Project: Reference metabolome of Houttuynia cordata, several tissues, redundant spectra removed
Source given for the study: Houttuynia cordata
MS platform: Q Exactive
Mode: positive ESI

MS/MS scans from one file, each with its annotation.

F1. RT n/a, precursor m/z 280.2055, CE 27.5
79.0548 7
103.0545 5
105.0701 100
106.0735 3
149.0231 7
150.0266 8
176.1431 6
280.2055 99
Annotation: Composition C20H26N+; not identified further. (p = 0.99).
Peaks:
- m/z 79.0548 C6H7+
- m/z 103.0545 C8H7+
- m/z 105.0701 C8H9+
- m/z 176.1431 C12H18N+
- m/z 280.2055 C20H26N+ (precursor)

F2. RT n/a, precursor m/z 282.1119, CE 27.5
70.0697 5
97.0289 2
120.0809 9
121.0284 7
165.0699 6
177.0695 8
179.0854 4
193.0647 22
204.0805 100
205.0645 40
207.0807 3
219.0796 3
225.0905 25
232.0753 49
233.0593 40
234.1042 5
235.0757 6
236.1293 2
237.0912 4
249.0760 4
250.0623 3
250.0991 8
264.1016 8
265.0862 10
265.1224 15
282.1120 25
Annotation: Composition C17H16NO3+; not identified further. (p = 0.99).
Peaks:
- m/z 120.0809 C8H10N+
- m/z 121.0284 C7H5O2+
- m/z 165.0699 C13H9+
- m/z 177.0695 C14H9+
- m/z 193.0647 C14H9O+
- m/z 204.0805 C15H10N+
- m/z 205.0645 C15H9O+
- m/z 225.0905 C15H13O2+
- m/z 232.0753 C16H10NO+
- m/z 233.0593 C16H9O2+
- m/z 235.0757 C16H11O2+
- m/z 264.1016 C17H14NO2+
- m/z 265.0862 C17H13O3+
- m/z 282.1120 C17H16NO3+ (precursor)

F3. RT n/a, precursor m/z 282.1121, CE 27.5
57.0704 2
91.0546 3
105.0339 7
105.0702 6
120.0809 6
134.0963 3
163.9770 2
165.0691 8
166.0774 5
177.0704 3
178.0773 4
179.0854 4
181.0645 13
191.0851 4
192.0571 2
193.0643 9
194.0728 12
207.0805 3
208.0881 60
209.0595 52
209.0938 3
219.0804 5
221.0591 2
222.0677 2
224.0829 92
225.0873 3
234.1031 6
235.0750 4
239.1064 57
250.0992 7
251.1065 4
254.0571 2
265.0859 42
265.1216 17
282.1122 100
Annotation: Composition C17H16NO3+; not identified further. (p = 0.99).
Peaks:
- m/z 105.0339 C7H5O+
- m/z 105.0702 C8H9+
- m/z 120.0809 C8H10N+
- m/z 165.0691 C13H9+
- m/z 179.0854 C14H11+
- m/z 181.0645 C13H9O+
- m/z 191.0851 C15H11+
- m/z 193.0643 C14H9O+
- m/z 194.0728 C14H10O+•
- m/z 208.0881 C15H12O+•
- m/z 209.0595 C14H9O2+
- m/z 219.0804 C16H11O+
- m/z 224.0829 C15H12O2+•
- m/z 235.0750 C16H11O2+
- m/z 239.1064 C16H15O2+
- m/z 265.0859 C17H13O3+
- m/z 282.1122 C17H16NO3+ (precursor)
